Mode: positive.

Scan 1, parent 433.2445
+++ (above 30% of base peak) at m/z 70.065 [C4H8N+] 86.096 [C5H12N+] 116.070 [C5H10NO2+] 120.081 [C8H10N+] 143.118 [C7H15N2O+].
++ (10-30%) at m/z 72.081 [C4H10N+] 84.081 [C5H10N+] 167.092 [C7H11N4O+] 171.112 [C8H15N2O2+] 177.102 [C10H13N2O+] 229.154 [C11H21N2O3+] 263.139 [C14H19N2O3+].
+ (below 10%) at m/z 104.053 110.071 [C5H8N3+] 129.102 [C6H13N2O+] 130.086 [C6H12NO2+] 143.045 [C5H7N2O3+] 146.096 [C10H12N+] 173.092 [C7H13N2O3+] 205.097 [C11H13N2O2+] 217.136 273.159 [C16H21N2O2+] 274.118 [C14H16N3O3+] 318.180 [C17H24N3O3+].
Ion C22H33N4O5+, likely [M+H]+ of C22H32N4O5; structure open. Observed at 3.2 min.
Candidates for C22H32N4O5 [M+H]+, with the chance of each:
CC(N)C(=O)NC(C(=O)NC(Cc1ccccc1)C(=O)N1CCCC1C(=O)O)C(C)C (in silico): 14%
none of these: 86%

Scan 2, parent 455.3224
+++ (above 30% of base peak) at m/z 86.096 [C5H12N+] 116.070 [C5H10NO2+] 199.180 [C11H23N2O+] 227.175 [C12H23N2O2+].
++ (10-30%) at m/z 229.154 [C11H21N2O3+].
+ (below 10%) at m/z 70.065 [C4H8N+] 340.259 [C18H34N3O3+].
Ion C23H43N4O5+, likely [M+H]+ of C23H42N4O5; structure open. Observed at 3.3 min.

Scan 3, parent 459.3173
+++ (above 30% of base peak) at m/z 86.096 [C5H12N+] 116.070 [C5H10NO2+] 169.133 [C9H17N2O+] 187.144 [C9H19N2O2+] 197.128 [C10H17N2O2+].
++ (10-30%) at m/z 70.065 [C4H8N+] 72.081 [C4H10N+] 74.060 [C3H8NO+] 98.096 [C6H12N+] 120.081 [C8H10N+] 199.180 [C11H23N2O+] 215.139 [C10H19N2O3+] 233.149 [C10H21N2O4+] 245.186 [C12H25N2O3+] 263.139.
+ (below 10%) at m/z 84.044 [C4H6NO+] 84.081 [C5H10N+] 101.071 [C4H9N2O+] 129.102 [C6H13N2O+] 132.102 [C6H14NO2+] 227.175 [C12H23N2O2+] 328.222 [C16H30N3O4+].
Ion C22H43N4O6+, likely [M+H]+ of C22H42N4O6; structure open. Observed at 3.3 min.

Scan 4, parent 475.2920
+++ (above 30% of base peak) at m/z 70.065 [C4H8N+] 72.081 [C4H10N+] 86.096 [C5H12N+] 116.070 [C5H10NO2+] 120.081 [C8H10N+] 185.165 [C10H21N2O+] 213.159 [C11H21N2O2+] 263.139 [C14H19N2O3+].
++ (10-30%) at m/z 169.133 [C9H17N2O+] 215.139 [C10H19N2O3+] 219.149 [C13H19N2O+] 233.165 [C14H21N2O+] 247.144 [C14H19N2O2+] 261.159 [C15H21N2O2+].
+ (below 10%) at m/z 84.081 [C5H10N+] 129.102 [C6H13N2O+] 167.092 [C7H11N4O+] 183.149 [C10H19N2O+] 197.128 [C10H17N2O2+] 211.143 [C11H19N2O2+] 229.155 [C11H21N2O3+] 360.226 [C20H30N3O3+] 362.207 [C19H28N3O4+].
Ion C25H39N4O5+, likely [M+H]+ of C25H38N4O5; structure open. Observed at 3.3 min.

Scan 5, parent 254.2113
+++ (above 30% of base peak) at m/z 111.080 [C7H11O+] 254.211 [precursor].
++ (10-30%) at m/z 86.096 [C5H12N+] 138.128 [C9H16N+] 236.201 [C15H26NO+].
+ (below 10%) at m/z 55.018 [C3H3O+] 55.055 [C4H7+] 56.965 69.070 [C5H9+] 70.065 [C4H8N+] 83.085 [C6H11+] 84.081 [C5H10N+] 98.096 [C6H12N+] 107.086 [C8H11+] 112.112 [C7H14N+] 113.071 126.128 [C8H16N+] 157.086 227.837 231.054.
The ion is C15H28NO2+. Observed at 3.3 min.

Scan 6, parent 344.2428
+++ (above 30% of base peak) at m/z 85.028 [C4H5O2+] 344.243 [precursor].
++ (10-30%) at m/z 60.081 [C3H10N+] 70.065 [C4H8N+] 81.070 [C6H9+] 86.096 [C5H12N+] 123.117 [C9H15+] 147.117 [C11H15+] 158.096 [C11H12N+] 165.127 [C11H17O+].
+ (below 10%) at m/z 95.086 [C7H11+] 98.096 [C6H12N+] 103.039 [C4H7O3+] 105.070 [C8H9+] 119.085 [C9H11+] 121.101 [C9H13+] 141.102 144.101 [C7H14NO2+] 148.003 169.133.
[M+H]+ of CAR 11:1;O, C18H33NO5 (rule-based lipid annotation). Observed at 3.3 min.

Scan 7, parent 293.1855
+++ (above 30% of base peak) at m/z 120.081 [C8H10N+] 146.117 [C7H16NO2+].
++ (10-30%) at m/z 86.096 [C5H12N+].
Ion C16H25N2O3+, likely [M+H]+ of C16H24N2O3; structure open. Observed at 3.4 min.
Candidates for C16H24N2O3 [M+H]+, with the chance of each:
COC(=O)C(CC(C)C)NC(=O)C(N)Cc1ccccc1: 46%
COC(=O)C(Cc1ccccc1)NC(=O)C(N)CC(C)C: 7%
CCC(C)C(NC(=O)C(N)Cc1ccccc1)C(=O)OC (in silico): 3%
none of these: 44%

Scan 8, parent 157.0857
+++ (above 30% of base peak) at m/z 55.055 [C4H7+] 83.086 [C6H11+] 111.080 [C7H11O+].
+ (below 10%) at m/z 72.081 139.075 [C8H11O2+] 157.086 [precursor].
The ion is C8H13O3+. Observed at 3.4 min.

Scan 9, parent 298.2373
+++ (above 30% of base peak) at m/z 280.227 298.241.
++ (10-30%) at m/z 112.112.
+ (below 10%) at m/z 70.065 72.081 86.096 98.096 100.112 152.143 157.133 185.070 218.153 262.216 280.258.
No confident match or formula. Observed at 3.4 min.

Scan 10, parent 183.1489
+++ (above 30% of base peak) at m/z 72.081 [C4H10N+].
++ (10-30%) at m/z 57.070 [C4H9+].
+ (below 10%) at m/z 156.138 [C9H18NO+].
The ion is C10H19N2O+. Observed at 3.4 min.

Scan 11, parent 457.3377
+++ (above 30% of base peak) at m/z 86.096 [C5H12N+].
++ (10-30%) at m/z 72.081 [C4H10N+] 185.165 [C10H21N2O+] 199.180 [C11H23N2O+] 213.159 [C11H21N2O2+] 245.186 [C12H25N2O3+].
+ (below 10%) at m/z 70.065 [C4H8N+] 87.100 110.071 [C5H8N3+] 116.070 [C5H10NO2+] 130.065 [C9H8N+] 130.086 [C6H12NO2+] 159.091 [C10H11N2+] 187.075 [C12H11O2+] 200.184 227.175 [C12H23N2O2+] 228.178.
The ion is C23H45N4O5+. Observed at 3.4 min.

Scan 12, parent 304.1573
+++ (above 30% of base peak) at m/z 81.070 [C6H9+] 95.085 [C7H11+] 126.022 [C2H8NO3S+] 304.157 [precursor].
++ (10-30%) at m/z 67.054 [C5H7+] 109.101 [C8H13+] 119.085 [C9H11+] 123.117 [C9H15+] 151.148 [C11H19+] 161.132 [C12H17+] 179.143 [C12H19O+].
+ (below 10%) at m/z 55.055 [C4H7+] 69.034 69.070 [C5H9+] 83.049 83.086 [C6H11+] 86.096 91.054 [C7H7+] 93.070 [C7H9+] 105.070 [C8H9+] 107.085 [C8H11+] 108.011 [C2H6NO2S+] 121.101 [C9H13+] 133.101 [C10H13+] 135.117 [C10H15+] 137.133 [C10H17+] 177.151 286.211.
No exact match. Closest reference: FA 18:2 amide of taurine ([M+H]+ 388.2516), shifted by -84.0939 (-C6H12). 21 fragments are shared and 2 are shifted. Formula C14H25NO4S, [M+H]+. Probably C6H12 fewer (shorter chain); the site is not known. Treat the relationship as a lead only. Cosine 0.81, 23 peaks. Observed at 3.4 min.

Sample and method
Source given for the study: environmental samples
Mass spectrometer: Q Exactive
Method: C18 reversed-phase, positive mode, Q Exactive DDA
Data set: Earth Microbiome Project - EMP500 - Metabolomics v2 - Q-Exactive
